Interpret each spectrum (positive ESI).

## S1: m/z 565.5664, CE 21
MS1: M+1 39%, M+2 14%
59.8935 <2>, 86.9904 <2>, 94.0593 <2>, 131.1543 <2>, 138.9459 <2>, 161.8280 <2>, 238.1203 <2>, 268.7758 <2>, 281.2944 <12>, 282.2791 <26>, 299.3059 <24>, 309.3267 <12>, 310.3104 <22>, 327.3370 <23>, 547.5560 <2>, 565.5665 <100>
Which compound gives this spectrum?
Fragment formulas: 299.3059 C18H39N2O+, 282.2791 C18H36NO+. Composition C36H73N2O2+; not identified further. Estimated probability 1.00. Eluted at 595 s.

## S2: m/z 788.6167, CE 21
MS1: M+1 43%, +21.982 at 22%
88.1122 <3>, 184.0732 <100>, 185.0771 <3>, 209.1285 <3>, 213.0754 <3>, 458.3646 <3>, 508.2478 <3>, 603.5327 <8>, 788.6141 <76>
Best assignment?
Level 3: PC 36:1 | C44H86NO8P | [M+H]+. Eluted at 586 s.

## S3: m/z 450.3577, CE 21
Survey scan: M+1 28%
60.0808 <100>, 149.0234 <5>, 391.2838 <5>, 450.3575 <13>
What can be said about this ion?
Composition C27H48NO4+; not identified further. Estimated probability 0.97. Eluted at 583 s.

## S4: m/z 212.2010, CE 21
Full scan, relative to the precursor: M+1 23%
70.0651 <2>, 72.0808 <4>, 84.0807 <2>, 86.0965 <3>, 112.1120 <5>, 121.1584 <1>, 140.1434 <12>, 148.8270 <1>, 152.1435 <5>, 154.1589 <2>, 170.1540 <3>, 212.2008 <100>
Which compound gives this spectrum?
Composition C13H26NO+; not identified further. Estimated probability 0.99. Eluted at 593 s.

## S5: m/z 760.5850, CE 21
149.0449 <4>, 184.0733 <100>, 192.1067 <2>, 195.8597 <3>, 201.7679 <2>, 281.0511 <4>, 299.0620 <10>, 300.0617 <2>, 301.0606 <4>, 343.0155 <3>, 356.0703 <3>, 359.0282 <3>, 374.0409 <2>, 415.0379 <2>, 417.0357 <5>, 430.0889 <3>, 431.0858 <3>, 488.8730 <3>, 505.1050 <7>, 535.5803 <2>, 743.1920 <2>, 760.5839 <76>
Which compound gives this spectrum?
Peaks explained: 184.0733 C5H15NO4P+, 149.0449 C5H9O5+. Ion C42H83NO8P+, likely [M+H]+ of C42H82NO8P; structure open. Likely class: Glycerophospholipids. Estimated probability 0.94. Eluted at 593 s.

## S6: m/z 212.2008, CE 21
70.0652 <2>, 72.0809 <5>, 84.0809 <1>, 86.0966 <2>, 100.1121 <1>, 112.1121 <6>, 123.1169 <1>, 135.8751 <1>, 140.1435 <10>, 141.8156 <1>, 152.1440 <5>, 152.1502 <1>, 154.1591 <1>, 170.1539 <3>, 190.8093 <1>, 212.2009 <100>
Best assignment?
Composition C13H26NO+; not identified further. Estimated probability 0.99. Eluted at 584 s.

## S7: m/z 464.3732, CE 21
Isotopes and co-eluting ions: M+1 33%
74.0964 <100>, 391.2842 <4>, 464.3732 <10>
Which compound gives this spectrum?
Best ion formula, uncertain: C28H50NO4+. Estimated probability 0.78. Eluted at 586 s.

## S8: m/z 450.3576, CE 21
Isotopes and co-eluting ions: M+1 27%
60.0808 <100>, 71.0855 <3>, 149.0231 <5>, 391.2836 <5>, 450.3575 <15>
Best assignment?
Composition C27H48NO4+; not identified further. Estimated probability 0.97. Eluted at 591 s.

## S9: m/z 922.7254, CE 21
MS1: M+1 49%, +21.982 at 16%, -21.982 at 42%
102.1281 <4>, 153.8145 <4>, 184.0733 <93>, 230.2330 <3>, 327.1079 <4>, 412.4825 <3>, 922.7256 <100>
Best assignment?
PC 46:4, C54H100NO8P, [M+H]+; phosphatidylcholine by its class-specific fragments. Eluted at 596 s.

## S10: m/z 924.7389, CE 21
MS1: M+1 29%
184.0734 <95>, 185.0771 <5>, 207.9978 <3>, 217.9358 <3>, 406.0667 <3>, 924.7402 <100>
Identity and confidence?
Lipid: PC 46:3 (C54H102NO8P, [M+H]+). Eluted at 587 s.

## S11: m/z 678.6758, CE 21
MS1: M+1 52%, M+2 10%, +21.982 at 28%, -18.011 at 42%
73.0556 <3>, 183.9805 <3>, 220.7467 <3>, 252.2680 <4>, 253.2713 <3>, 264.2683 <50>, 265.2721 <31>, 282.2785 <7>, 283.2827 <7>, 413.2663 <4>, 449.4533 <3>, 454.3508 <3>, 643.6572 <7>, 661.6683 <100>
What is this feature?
Main product ions: 282.2785 C18H36NO+, 264.2683 C18H34N+. Head-group and chain ions give ceramide: Cer 18:1;O2/26:0, C44H87NO3, [M+H]+. Double-bond positions are not determined. Eluted at 585 s.

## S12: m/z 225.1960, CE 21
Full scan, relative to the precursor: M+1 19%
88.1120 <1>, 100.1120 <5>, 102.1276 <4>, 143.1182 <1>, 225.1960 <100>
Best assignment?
Fragment formulas: 102.1276 C6H16N+, 100.1120 C6H14N+. Dicyclohexylurea, O=C(NC1CCCCC1)NC1CCCCC1; C13H24N2O, [M+H]+. No standard was run. Likely class: Organic carbonic acids and derivatives. Estimated probability 0.92. Eluted at 592 s.
Possible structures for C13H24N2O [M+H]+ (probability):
- Dicyclohexylurea, O=C(NC1CCCCC1)NC1CCCCC1: 0.92
- not listed: 0.08

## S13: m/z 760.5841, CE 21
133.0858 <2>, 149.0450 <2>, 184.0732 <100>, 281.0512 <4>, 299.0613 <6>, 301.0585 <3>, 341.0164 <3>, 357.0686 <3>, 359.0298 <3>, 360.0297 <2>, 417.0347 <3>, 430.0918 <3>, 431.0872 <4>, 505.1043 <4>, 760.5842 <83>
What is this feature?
Ion C42H83NO8P+, likely [M+H]+ of C42H82NO8P; structure open. Likely class: Glycerophospholipids. Estimated probability 0.96. Eluted at 585 s.

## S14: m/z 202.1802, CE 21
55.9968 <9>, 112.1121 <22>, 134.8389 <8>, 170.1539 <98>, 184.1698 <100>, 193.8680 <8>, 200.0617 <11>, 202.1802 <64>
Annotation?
Ion C11H24NO2+, likely [M+H]+ of C11H23NO2; structure open. Estimated probability 0.97. Eluted at 584 s.
Possible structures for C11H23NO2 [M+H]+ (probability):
- 11-aminoundecanoicacid, NCCCCCCCCCCC(=O)O: 0.11
- not listed: 0.89

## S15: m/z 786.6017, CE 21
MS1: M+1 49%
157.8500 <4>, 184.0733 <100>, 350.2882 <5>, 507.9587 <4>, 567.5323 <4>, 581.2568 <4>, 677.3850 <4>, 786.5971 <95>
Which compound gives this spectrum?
Fragments are those of a phosphatidylcholine. Mass fits PC 36:2, C44H84NO8P, as [M+H]+. Eluted at 588 s.

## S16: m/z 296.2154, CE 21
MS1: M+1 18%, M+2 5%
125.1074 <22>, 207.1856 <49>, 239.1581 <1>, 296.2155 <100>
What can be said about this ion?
Best ion formula, uncertain: C16H30N3S+. Estimated probability 0.52. Eluted at 592 s.

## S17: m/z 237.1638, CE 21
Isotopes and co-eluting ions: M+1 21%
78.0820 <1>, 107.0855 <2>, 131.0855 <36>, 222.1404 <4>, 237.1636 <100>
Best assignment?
Peaks explained: 131.0855 C10H11+, 107.0855 C8H11+. Composition C18H21+; not identified further. Estimated probability 0.99. Eluted at 588 s.
Possible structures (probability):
- 1,1-bis(3,5-dimethylphenyl)ethanol, Cc1cc(C)cc(C(C)(O)c2cc(C)cc(C)c2)c1 as [M+H-H2O]+: 0.08
- 4-[1-(3,4-dimethylphenyl)ethenyl]-1,2-dimethylbenzene, C=C(c1ccc(C)c(C)c1)c1ccc(C)c(C)c1 as [M+H]+: 0.05
- 1-[1-(3,5-dimethylphenyl)ethenyl]-3,5-dimethylbenzene, C=C(c1cc(C)cc(C)c1)c1cc(C)cc(C)c1 as [M+H]+: 0.04
- 1,1-bis(2,5-dimethylphenyl)ethanol, Cc1ccc(C)c(C(C)(O)c2cc(C)ccc2C)c1 as [M+H-H2O]+: 0.03
- not listed: 0.80

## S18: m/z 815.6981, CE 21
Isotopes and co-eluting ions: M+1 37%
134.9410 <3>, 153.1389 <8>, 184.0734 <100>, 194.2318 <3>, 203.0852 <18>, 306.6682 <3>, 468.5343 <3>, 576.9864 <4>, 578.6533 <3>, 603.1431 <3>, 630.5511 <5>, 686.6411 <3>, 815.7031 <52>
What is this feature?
Peaks explained: 203.0852 C16H11+, 184.0734 C5H15NO4P+, 153.1389 C9H17N2+. Level 3: SM 42:1;O2 | C47H95N2O6P | [M+H]+. Eluted at 590 s.

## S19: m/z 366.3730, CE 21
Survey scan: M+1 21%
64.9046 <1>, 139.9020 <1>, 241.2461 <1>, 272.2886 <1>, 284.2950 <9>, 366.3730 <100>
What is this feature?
Composition C24H48NO+; not identified further. Estimated probability 0.92. Eluted at 582 s.
Possible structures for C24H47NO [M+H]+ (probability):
- N-cyclohexyloctadecanamide, CCCCCCCCCCCCCCCCCC(=O)NC1CCCCC1: 0.11
- not listed: 0.89

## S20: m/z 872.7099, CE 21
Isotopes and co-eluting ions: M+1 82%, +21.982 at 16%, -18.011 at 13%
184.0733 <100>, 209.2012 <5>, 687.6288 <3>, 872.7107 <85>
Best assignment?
Level 3: PC 42:1 | C50H98NO8P | [M+H]+. Only the total of carbons and double bonds is known. Eluted at 587 s.

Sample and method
Organism: Homo sapiens; human cytomegalovirus
Acquired on: Thermo Orbitrap Exploris 240
Study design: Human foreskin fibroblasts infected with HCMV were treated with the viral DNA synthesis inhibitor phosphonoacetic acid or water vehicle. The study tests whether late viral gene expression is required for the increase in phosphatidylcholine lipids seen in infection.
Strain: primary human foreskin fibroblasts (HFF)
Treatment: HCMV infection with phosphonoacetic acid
Method: positive mode, reversed phase C18
Material: cultured primary fibroblast cells
Time: 72 hours post infection
Dose: 100 ug/mL
Data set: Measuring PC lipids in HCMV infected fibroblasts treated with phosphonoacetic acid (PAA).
